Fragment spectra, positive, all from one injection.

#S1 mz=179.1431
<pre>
71.0498 = 0.524 C4H7O+
79.0548 = 0.067 C6H7+
81.0705 = 0.224 C6H9+ loss of C6H10O
91.0547 = 0.121 C7H7+ loss of C5H12O
93.0704 = 0.166 C7H9+ loss of C5H10O
95.0860 = 0.444 C7H11+ loss of C5H8O
105.0703 = 0.200 C8H9+ loss of C4H10O
107.0859 = 0.188 C8H11+ loss of C4H8O
109.0651 = 0.091 C7H9O+ loss of C5H10
109.1015 = 0.281 C8H13+ loss of C4H6O
119.0858 = 0.281 C9H11+ loss of C3H8O
121.1014 = 0.283 C9H13+ loss of C3H6O
123.0806 = 0.258 C8H11O+ loss of C4H8
123.1170 = 0.092 C9H15+ loss of C3H4O
133.1013 = 0.188 C10H13+ loss of C2H6O
137.0961 = 0.458 C9H13O+ loss of C3H6
161.1325 = 0.250 C12H17+ loss of H2O
179.1430 = 1.000 precursor
</pre>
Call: The ion is C12H19O+. RT 9.5 min.

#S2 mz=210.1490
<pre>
70.0658 = 0.015
72.0450 = 0.025
79.0549 = 0.012
81.0704 = 0.274 C6H9+
83.0861 = 0.063 C6H11+
86.0605 = 0.012
93.0704 = 0.015
95.0860 = 1.000 C7H11+
100.0397 = 0.012
100.0760 = 0.031
109.1015 = 0.275 C8H13+
114.0915 = 0.016
142.1226 = 0.013
146.0599 = 0.012
151.1481 = 0.125 C11H19+ loss of CHNO2
168.1746 = 0.242
193.1221 = 0.018
210.1493 = 0.021 precursor
</pre>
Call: The ion is C12H20NO2+. RT 9.5 min.

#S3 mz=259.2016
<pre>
72.0451 = 0.070 C3H6NO+
81.0705 = 0.025
83.0861 = 0.238 C6H11+
91.0548 = 0.030
93.0704 = 0.026
97.1016 = 0.096 C7H13+
105.0703 = 0.045 C8H9+
119.0858 = 0.025
131.0856 = 0.023
143.0855 = 0.023
145.1012 = 0.038
147.1169 = 0.026
156.1748 = 0.636 C10H22N+
159.1170 = 0.030
161.1324 = 0.027
198.1853 = 1.000 C12H24NO+ loss of CH3NO2
241.1949 = 0.033
259.2047 = 0.066 precursor
</pre>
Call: Likely formula C13H26N2O3 ([M+H]+, ion C13H27N2O3+). RT 9.7 min.

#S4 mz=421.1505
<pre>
113.0713 = 0.165 C5H9N2O+
125.0712 = 0.072 C6H9N2O+
130.0653 = 0.101 C9H8N+
145.0284 = 0.058 C9H5O2+
148.0757 = 0.077 C9H10NO+
150.0914 = 0.066 C9H12NO+
159.0554 = 0.101 C9H7N2O+
160.0757 = 0.238 C10H10NO+
175.0501 = 0.062 C9H7N2O2+
176.0707 = 0.189 C10H10NO2+
188.0707 = 0.194 C11H10NO2+
201.1023 = 0.214 C12H13N2O+
218.0912 = 0.063
219.1128 = 0.415 C12H15N2O2+
247.1077 = 1.000 C13H15N2O3+
362.1135 = 0.185 C20H16N3O4+ loss of C2H5NO
390.1086 = 0.062 C21H16N3O5+ loss of CH5N
421.1505 = 0.140 precursor
</pre>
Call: The ion is C22H21N4O5+. Class: Carboxylic acids and derivatives. RT 9.6 min.

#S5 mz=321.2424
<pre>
81.0705 = 0.525 C6H9+
93.0704 = 0.317 C7H9+
95.0860 = 0.271 C7H11+
105.0702 = 0.296 C8H9+
107.0859 = 0.417 C8H11+
109.0651 = 0.323 C7H9O+
109.1015 = 0.281 C8H13+
119.0857 = 0.270 C9H11+
125.0962 = 0.365 C8H13O+
127.1118 = 0.432 C8H15O+
133.1012 = 0.480 C10H13+
141.0910 = 0.270 C8H13O2+
147.1168 = 0.214 C11H15+
151.1118 = 1.000 C10H15O+
165.1274 = 0.302 C11H17O+
193.1587 = 0.408 C13H21O+
221.1535 = 0.477 C14H21O2+
303.2316 = 0.249 C20H31O2+ loss of H2O
</pre>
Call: Formula only (level 4): ion C20H33O3+; adduct uncertain. RT 10.1 min.

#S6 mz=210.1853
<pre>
70.0658 = 0.015
72.0451 = 0.029
79.0549 = 0.013
81.0705 = 0.263 C6H9+
83.0861 = 0.069 C6H11+
86.0605 = 0.011
93.0703 = 0.014
95.0860 = 1.000 C7H11+
100.0761 = 0.032
109.1015 = 0.272 C8H13+
114.0915 = 0.013
128.1071 = 0.012
142.1226 = 0.012
151.1481 = 0.112 C11H19+ loss of C2H5NO
168.1747 = 0.240 C11H22N+ loss of C2H2O
210.1852 = 0.356 precursor
</pre>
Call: The ion is C13H24NO+. RT 9.5 min.

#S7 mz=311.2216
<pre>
79.0549 = 0.193 C6H7+
81.0705 = 0.300 C6H9+
83.0861 = 0.188 C6H11+
91.0547 = 0.189 C7H7+
93.0704 = 0.302 C7H9+
95.0860 = 0.321 C7H11+
97.1016 = 0.161 C7H13+
105.0702 = 0.206 C8H9+
107.0859 = 0.365 C8H11+
109.1015 = 0.263 C8H13+
111.0807 = 0.228 C7H11O+
119.0857 = 0.206 C9H11+
121.1014 = 0.222 C9H13+
125.0963 = 1.000 C8H13O+
133.1013 = 0.203 C10H13+
211.0965 = 0.229 C11H15O4+
275.2004 = 0.379 C18H27O2+ loss of 2 H2O
293.2116 = 0.428 C18H29O3+ loss of H2O
</pre>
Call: The ion is C18H31O4+. Class: Fatty Acyls. RT 9.7 min.

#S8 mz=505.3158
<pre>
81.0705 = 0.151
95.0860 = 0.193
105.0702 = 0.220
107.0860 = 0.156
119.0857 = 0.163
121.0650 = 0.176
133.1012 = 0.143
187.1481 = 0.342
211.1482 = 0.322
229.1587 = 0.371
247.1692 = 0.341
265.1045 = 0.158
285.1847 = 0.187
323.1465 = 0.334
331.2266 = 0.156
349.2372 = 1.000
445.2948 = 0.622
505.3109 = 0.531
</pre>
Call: Not annotated. RT 9.9 min.

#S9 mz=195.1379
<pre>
79.0548 = 0.455 C6H7+
81.0704 = 1.000 C6H9+
91.0547 = 0.406 C7H7+
93.0703 = 0.916 C7H9+
95.0860 = 0.508 C7H11+
97.0652 = 0.172 C6H9O+ loss of C6H10O
105.0702 = 0.152 C8H9+ loss of C4H10O2
107.0858 = 0.433 C8H11+ loss of C4H8O2
117.0701 = 0.173 C9H9+ loss of C3H10O2
121.1013 = 0.286 C9H13+ loss of C3H6O2
131.0856 = 0.218 C10H11+ loss of C2H8O2
133.1012 = 0.389 C10H13+ loss of C2H6O2
135.1168 = 0.778 C10H15+ loss of C2H4O2
137.0961 = 0.215 C9H13O+ loss of C3H6O
149.1325 = 0.361 C11H17+ loss of CH2O2
159.1168 = 0.278 C12H15+ loss of 2 H2O
177.1271 = 0.311 C12H17O+ loss of H2O
195.1378 = 0.417 precursor
</pre>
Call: The ion is C12H19O2+. RT 9.9 min.

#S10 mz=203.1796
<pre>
81.0704 = 0.162 C6H9+
91.0547 = 0.085 C7H7+
93.0703 = 0.089 C7H9+
95.0860 = 0.329 C7H11+
105.0702 = 0.415 C8H9+ loss of C7H14
107.0859 = 0.175 C8H11+ loss of C7H12
109.1015 = 0.265 C8H13+ loss of C7H10
119.0857 = 0.537 C9H11+ loss of C6H12
121.1013 = 0.162 C9H13+ loss of C6H10
123.1170 = 0.079 C9H15+ loss of C6H8
131.0856 = 0.057 C10H11+ loss of C5H12
133.1012 = 0.559 C10H13+ loss of C5H10
135.1168 = 0.055 C10H15+ loss of C5H8
145.1011 = 0.063 C11H13+ loss of C4H10
147.1167 = 0.688 C11H15+ loss of C4H8
161.1324 = 0.289 C12H17+ loss of C3H6
175.1480 = 0.070 C13H19+ loss of C2H4
203.1794 = 1.000 precursor
</pre>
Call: The ion is C15H23+. RT 9.8 min.

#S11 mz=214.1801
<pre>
81.0705 = 0.457 C6H9+
83.0861 = 0.219 C6H11+
85.0654 = 0.950 C5H9O+
95.0496 = 0.145 C6H7O+
95.0860 = 0.635 C7H11+
109.0651 = 0.139 C7H9O+
109.1015 = 0.280 C8H13+
112.0760 = 1.000 C6H10NO+
123.1170 = 0.651 C9H15+ loss of C3H9NO2
137.0962 = 0.229 C9H13O+ loss of C3H11NO
151.1482 = 0.384 C11H19+ loss of CH5NO2
158.1540 = 0.917 C9H20NO+ loss of C3H4O
171.1939 = 0.230
172.1698 = 0.376 C10H22NO+ loss of C2H2O
179.1431 = 0.202 C12H19O+ loss of H2O + NH3
196.1697 = 0.185 C12H22NO+ loss of H2O
197.1538 = 0.147 C12H21O2+ loss of NH3
214.1800 = 0.268 precursor
</pre>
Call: The ion is C12H24NO2+. RT 9.5 min.

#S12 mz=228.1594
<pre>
81.0705 = 0.253 C6H9+
95.0861 = 0.353 C7H11+
99.0445 = 0.169 C5H7O2+
100.0398 = 0.568 C4H6NO2+
107.0859 = 0.464 C8H11+
109.1016 = 0.400 C8H13+
114.0917 = 0.587 C6H12NO+
121.1014 = 0.255 C9H13+
123.1171 = 0.550 C9H15+
137.1326 = 0.206 C10H17+ loss of C2H5NO3
147.1169 = 0.632 C11H15+ loss of CH7NO3
164.1434 = 0.393 C11H18N+ loss of CH2O2 + H2O
165.1275 = 0.828 C11H17O+ loss of CH5NO2
182.1541 = 1.000 C11H20NO+ loss of CH2O2
183.1384 = 0.192 C11H19O2+ loss of CH3NO
186.1853 = 0.493
193.1224 = 0.510 C12H17O2+ loss of H2O + NH3
210.1491 = 0.214 C12H20NO2+ loss of H2O
</pre>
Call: The ion is C12H22NO3+. RT 9.5 min.

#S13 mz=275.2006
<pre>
79.0548 = 0.132 C6H7+
81.0705 = 0.188 C6H9+
91.0547 = 0.246 C7H7+
93.0704 = 0.191 C7H9+
95.0860 = 0.257 C7H11+
105.0702 = 0.339 C8H9+
107.0858 = 0.173 C8H11+
109.1015 = 0.129 C8H13+
119.0857 = 0.293 C9H11+
121.1014 = 0.125 C9H13+
131.0856 = 0.167 C10H11+
133.1012 = 0.290 C10H13+
145.1012 = 0.234 C11H13+
147.1168 = 0.226 C11H15+
159.1168 = 0.121 C12H15+
239.1793 = 0.100 C18H23+ loss of 2 H2O
257.1900 = 0.149 C18H25O+ loss of H2O
275.2004 = 1.000 precursor
</pre>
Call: The ion is C18H27O2+. RT 9.5 min.

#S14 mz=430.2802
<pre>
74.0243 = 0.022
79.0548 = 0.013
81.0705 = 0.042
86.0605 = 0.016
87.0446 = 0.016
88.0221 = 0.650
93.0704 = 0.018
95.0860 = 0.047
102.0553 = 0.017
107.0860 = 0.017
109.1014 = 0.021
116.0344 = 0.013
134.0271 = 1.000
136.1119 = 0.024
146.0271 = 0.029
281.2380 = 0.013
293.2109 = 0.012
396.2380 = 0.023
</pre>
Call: Not annotated. RT 9.7 min.

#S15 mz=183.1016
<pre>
71.0134 = 0.310 C3H3O2+
81.0704 = 0.108 C6H9+
83.0133 = 0.385 C4H3O2+
83.0497 = 0.119 C5H7O+
93.0703 = 0.259 C7H9+ loss of C3H6O3
95.0496 = 0.142 C6H7O+ loss of C4H8O2
97.0652 = 0.251 C6H9O+ loss of C4H6O2
101.0237 = 0.312 C4H5O3+ loss of C6H10
111.0443 = 1.000 C6H7O2+ loss of C4H8O
111.0807 = 0.266 C7H11O+ loss of C3H4O2
113.0599 = 0.202 C6H9O2+ loss of C4H6O
121.1013 = 0.243 C9H13+ loss of CH2O3
125.0598 = 0.128 C7H9O2+ loss of C3H6O
139.0753 = 0.257 C8H11O2+ loss of C2H4O
139.1116 = 0.414 C9H15O+ loss of CO2
141.0546 = 0.153 C7H9O3+ loss of C3H6
167.0704 = 0.177 C9H11O3+ loss of CH4
167.1066 = 0.458
</pre>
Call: The ion is C10H15O3+. RT 9.5 min.

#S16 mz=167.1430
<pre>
71.0498 = 0.160 C4H7O+ loss of C7H12
81.0705 = 0.738 C6H9+ loss of C5H10O
83.0861 = 0.282 C6H11+ loss of C5H8O
91.0547 = 0.153 C7H7+ loss of C4H12O
93.0704 = 0.164 C7H9+ loss of C4H10O
95.0860 = 1.000 C7H11+ loss of C4H8O
96.0893 = 0.147
105.0702 = 0.176 C8H9+ loss of C3H10O
107.0859 = 0.206 C8H11+ loss of C3H8O
109.0651 = 0.186 C7H9O+ loss of C4H10
109.1015 = 0.841 C8H13+ loss of C3H6O
111.0807 = 0.266 C7H11O+ loss of C4H8
123.0807 = 0.191 C8H11O+ loss of C3H8
123.1169 = 0.352 C9H15+ loss of C2H4O
133.1012 = 0.376 C10H13+ loss of CH6O
151.1118 = 0.245 C10H15O+ loss of CH4
151.1486 = 0.321
154.0620 = 0.185
</pre>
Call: Likely formula C11H18O ([M+H]+, ion C11H19O+). RT 9.6 min.
Ranked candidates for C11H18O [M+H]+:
- 2-(4-methylcyclohex-3-en-1-yl)but-3-en-2-ol, C=CC(C)(O)C1CC=C(C)CC1: 19%
- 3-[(1S)-4-methylcyclohex-3-en-1-yl]but-2-en-1-ol, CC1=CCC(C(C)=CCO)CC1: 5%
- none of these: 76%

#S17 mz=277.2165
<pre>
79.0548 = 0.402 C6H7+
81.0705 = 0.436 C6H9+
91.0547 = 0.245 C7H7+
93.0704 = 0.685 C7H9+
95.0860 = 0.360 C7H11+
105.0702 = 0.247 C8H9+
107.0859 = 0.416 C8H11+
109.1015 = 0.163 C8H13+
119.0857 = 0.213 C9H11+
121.1014 = 0.294 C9H13+
133.1013 = 0.209 C10H13+
135.1169 = 0.299 C10H15+
147.1168 = 0.185 C11H15+
149.1325 = 0.193 C11H17+
161.1325 = 0.130 C12H17+
163.1117 = 0.145 C11H15O+
259.2054 = 0.139 C18H27O+ loss of H2O
277.2162 = 1.000 precursor
</pre>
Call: The ion is C18H29O2+. RT 9.9 min.

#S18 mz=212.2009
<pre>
71.0862 = 0.066 C5H11+
72.0451 = 0.114 C3H6NO+
83.0861 = 0.328 C6H11+
85.1018 = 0.017
86.0969 = 0.011
95.0860 = 0.013
97.1017 = 0.430 C7H13+
100.0762 = 0.013
100.1125 = 0.029
111.1172 = 0.072 C8H15+
114.1280 = 0.040 C7H16N+ loss of C6H10O
128.1070 = 0.010
128.1436 = 0.022
142.1228 = 0.020
156.1386 = 0.025
170.1904 = 1.000 C11H24N+ loss of C2H2O
212.2009 = 0.364 precursor
</pre>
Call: The ion is C13H26NO+. RT 9.8 min.

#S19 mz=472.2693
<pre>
91.0547 = 0.209 C7H7+
96.0449 = 0.169 C5H6NO+
105.0703 = 0.222 C8H9+
107.0859 = 0.960 C8H11+
110.0604 = 0.199 C6H8NO+
131.0857 = 0.354 C10H11+
144.0933 = 0.196 C11H12+•
159.1169 = 1.000 C12H15+
169.1011 = 0.188 C13H13+
172.0883 = 0.794 C12H12O+•
187.1119 = 0.654 C13H15O+
201.0912 = 0.189 C13H13O2+
204.1382 = 0.178 C13H18NO+
230.0812 = 0.280 C13H12NO3+
286.1436 = 0.238 C17H20NO3+
298.1437 = 0.183 C18H20NO3+
404.2220 = 0.322 C26H30NO3+ loss of CH8O3
422.2323 = 0.221 C26H32NO4+ loss of CH6O2
</pre>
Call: The ion is C27H38NO6+. RT 9.5 min.

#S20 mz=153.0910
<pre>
71.0498 = 0.327 C4H7O+ loss of C5H6O
71.0862 = 0.223 C5H11+ loss of C4H2O2
72.9378 = 0.338
81.0705 = 0.639 C6H9+ loss of C3H4O2
85.0290 = 0.124 C4H5O2+ loss of C5H8
90.9482 = 0.219
91.0547 = 0.121 C7H7+ loss of C2H6O2
93.0704 = 0.170 C7H9+ loss of C2H4O2
95.0496 = 0.232 C6H7O+ loss of C3H6O
95.0860 = 1.000 C7H11+ loss of C2H2O2
99.0809 = 0.203 C6H11O+ loss of C3H2O
109.0652 = 0.175 C7H9O+ loss of C2H4O
109.1015 = 0.583 C8H13+ loss of CO2
113.9640 = 0.437
119.0858 = 0.116
131.9743 = 0.319
137.0961 = 0.254
137.1325 = 0.210
</pre>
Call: The ion is C9H13O2+. RT 9.7 min.
Ranked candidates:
- Cc1ccc(C(C)CC=O)o1 as [M+H]+: 5%
- 4-methoxy-2-propyl-2,3-dihydropyran-6-one, CCCC1CC(OC)=CC(=O)O1 as [M+H-H2O]+: 4%
- 4-hydroxybut-2-enyl 2-methylbut-2-enoate, CC=C(C)C(=O)OCC=CCO as [M+H-H2O]+: 4%
- none of these: 87%

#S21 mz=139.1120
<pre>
71.0498 = 0.194 C4H7O+ loss of C5H8
71.0862 = 0.156 C5H11+ loss of C4H4O
72.0815 = 0.072
73.0847 = 0.065
79.0548 = 0.085 C6H7+ loss of C3H8O
81.0341 = 0.069 C5H5O+ loss of C4H10
81.0705 = 0.566 C6H9+ loss of C3H6O
82.0737 = 0.078
85.0290 = 0.064
85.0653 = 0.125 C5H9O+ loss of C4H6
95.0496 = 0.148 C6H7O+ loss of C3H8
95.0860 = 1.000 C7H11+ loss of C2H4O
96.0893 = 0.727
98.1049 = 0.065
99.0808 = 0.134 C6H11O+ loss of C3H4
99.1001 = 0.094
123.0806 = 0.213 C8H11O+ loss of CH4
124.0839 = 0.314
</pre>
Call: The ion is C9H15O+. RT 9.6 min.

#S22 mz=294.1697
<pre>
72.0815 = 0.157 C4H10N+
79.0549 = 0.053 C6H7+
83.0497 = 0.049 C5H7O+
91.0547 = 0.125 C7H7+
93.0704 = 0.084 C7H9+
95.0496 = 0.023 C6H7O+
105.0702 = 0.526 C8H9+
107.0494 = 0.025 C7H7O+
107.0859 = 0.110 C8H11+
121.0651 = 0.022 C8H9O+
121.1014 = 0.067 C9H13+
131.0856 = 0.586 C10H11+
133.1012 = 0.101 C10H13+
149.0961 = 0.919 C10H13O+
177.0910 = 1.000 C11H13O2+
248.1646 = 0.050 C15H22NO2+ loss of CH2O2
276.1592 = 0.026 C16H22NO3+ loss of H2O
294.1711 = 0.078 precursor
</pre>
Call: Level 3: related to the [M+H]+ ion of C-7-methyl substituted CFA-Ile, CCC(C)C(NC(=O)C1=CC(C)CC2C(=O)CCC12)C(=O)O, with -CH2 (-14.0157 Da). (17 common, 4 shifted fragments) So [M+H]+ of C16H23NO4. Reads as one CH2 fewer (demethylated form or lower homolog). RT 9.9 min.

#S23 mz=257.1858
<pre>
71.0498 = 0.068 C4H7O+
81.0011 = 0.046
81.0705 = 0.260 C6H9+
83.0861 = 0.081 C6H11+
85.0654 = 0.053 C5H9O+
95.0860 = 0.943 C7H11+
97.1016 = 0.168 C7H13+
109.1015 = 0.344 C8H13+
121.0285 = 0.039
122.0320 = 0.057
151.1481 = 0.490 C11H19+
168.1385 = 0.070 C10H18NO+ loss of C3H7NO2
169.1587 = 0.217 C11H21O+ loss of C2H4N2O2
193.0689 = 0.063
194.1540 = 0.182 C12H20NO+ loss of CH5NO2
196.1695 = 0.099 C12H22NO+ loss of CH3NO2
212.1645 = 1.000 C12H22NO2+ loss of CH3NO
257.1859 = 0.908 precursor
</pre>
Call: Likely formula C13H24N2O3 ([M+H]+, ion C13H25N2O3+). Class: Carboxylic acids and derivatives. RT 9.9 min.

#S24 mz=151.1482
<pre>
71.0862 = 0.021
79.0549 = 0.089 C6H7+ loss of C5H12
81.0341 = 0.049
81.0705 = 0.401 C6H9+ loss of C5H10
83.0861 = 0.030
91.0548 = 0.090
93.0704 = 0.100 C7H9+ loss of C4H10
95.0497 = 0.105
95.0861 = 1.000 C7H11+ loss of C4H8
105.0703 = 0.126
107.0860 = 0.089 C8H11+ loss of C3H8
109.0652 = 0.083
109.1016 = 0.585 C8H13+ loss of C3H6
123.0807 = 0.053
123.1172 = 0.054 C9H15+ loss of C2H4
133.0652 = 0.018
133.1013 = 0.057
151.1481 = 0.200 precursor
</pre>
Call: The ion is C11H19+. RT 10.0 min.

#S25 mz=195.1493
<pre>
79.0548 = 0.054 C6H7+
81.0705 = 0.066 C6H9+
83.0497 = 0.027
91.0548 = 0.033
93.0704 = 0.101 C7H9+
95.0860 = 0.045 C7H11+
97.0652 = 0.021
107.0859 = 0.060 C8H11+ loss of C3H8N2O
109.0764 = 0.070 C6H9N2+ loss of C5H10O
121.0762 = 0.194 C7H9N2+ loss of C4H10O
121.1012 = 0.034
133.1013 = 0.025
135.1169 = 0.104 C10H15+ loss of CH4N2O
139.0866 = 1.000 C7H11N2O+ loss of C4H8
149.1326 = 0.029
159.1169 = 0.022
177.1391 = 0.238 C11H17N2+ loss of H2O
195.1496 = 0.491 precursor
</pre>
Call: The ion is C11H19N2O+. Class: Diazines. RT 10.0 min.

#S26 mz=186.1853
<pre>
71.0498 = 0.013 C4H7O+
71.0862 = 0.010
73.0654 = 0.030 C4H9O+
81.0705 = 0.087 C6H9+
83.0861 = 0.021 C6H11+
85.0655 = 0.057 C5H9O+
87.0810 = 0.006
95.0861 = 0.289 C7H11+ loss of C4H13NO
97.1017 = 0.130 C7H13+ loss of C4H11NO
99.0809 = 0.022 C6H11O+ loss of C5H13N
109.1016 = 0.135 C8H13+ loss of C3H11NO
111.1173 = 0.009
113.0964 = 0.006
151.1483 = 0.105 C11H19+ loss of H2O + NH3
169.1588 = 0.012 C11H21O+ loss of NH3
186.1854 = 1.000 precursor
</pre>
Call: The ion is C11H24NO+. RT 10.0 min.

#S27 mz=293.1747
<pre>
71.0498 = 0.078 C4H7O+
79.0548 = 0.073 C6H7+
81.0704 = 0.104 C6H9+
83.0861 = 0.154 C6H11+
91.0547 = 0.072 C7H7+
93.0703 = 0.132 C7H9+
95.0496 = 0.113 C6H7O+
95.0860 = 0.098 C7H11+
97.0288 = 0.255 C5H5O2+
107.0858 = 0.127 C8H11+
111.0807 = 0.232 C7H11O+
139.0753 = 0.159 C8H11O2+
155.0702 = 0.178 C8H11O3+
167.0702 = 0.089 C9H11O3+
183.1016 = 0.600 C10H15O3+
211.0964 = 1.000 C11H15O4+ loss of C6H10
275.1997 = 0.083
293.1731 = 0.109 precursor
</pre>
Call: The ion is C17H25O4+. RT 9.7 min.

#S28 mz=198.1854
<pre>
70.0659 = 0.019
71.0862 = 0.103 C5H11+
72.0450 = 0.099 C3H6NO+
81.0705 = 0.021
83.0861 = 1.000 C6H11+
85.1017 = 0.017
86.0605 = 0.019
95.0860 = 0.026
97.1016 = 0.833 C7H13+
100.0761 = 0.025
100.1128 = 0.018
111.1171 = 0.117 C8H15+ loss of C4H9NO
114.0916 = 0.028
128.1071 = 0.033
142.1228 = 0.033
156.1407 = 0.014
156.1747 = 0.955 C10H22N+ loss of C2H2O
198.1853 = 0.505 precursor
</pre>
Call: Likely formula C12H23NO ([M+H]+, ion C12H24NO+). RT 9.8 min.

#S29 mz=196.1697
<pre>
70.0658 = 0.149 C4H8N+
79.0549 = 0.147 C6H7+
81.0705 = 0.621 C6H9+
84.0814 = 0.068 C5H10N+
93.0704 = 0.181 C7H9+
95.0860 = 0.563 C7H11+
98.0605 = 0.121 C5H8NO+ loss of C7H14
109.1015 = 0.073 C8H13+ loss of C4H9NO
112.0761 = 0.160 C6H10NO+ loss of C6H12
121.1014 = 0.177 C9H13+ loss of C3H9NO
122.0603 = 0.179
126.0915 = 0.104 C7H12NO+ loss of C5H10
137.1325 = 0.142 C10H17+ loss of C2H5NO
140.1070 = 0.088 C8H14NO+ loss of C4H8
154.1590 = 0.191 C10H20N+ loss of C2H2O
161.1325 = 0.073 C12H17+ loss of H2O + NH3
181.0193 = 0.126
196.1696 = 1.000 precursor
</pre>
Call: The ion is C12H22NO+. RT 9.8 min.
Ranked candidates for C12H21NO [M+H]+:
- N-[(2E,4E)-deca-2,4-dienyl]acetamide, CCCCCC=CC=CCNC(C)=O: 9%
- CCCCCC=CCCC1CC(=O)N1 (in silico): 3%
- none of these: 88%

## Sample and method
Sample origin: Streptomyces scabies
Instrument: Q Exactive
This injection: genotype: wild type; medium: OBA; extract: methanol
Project: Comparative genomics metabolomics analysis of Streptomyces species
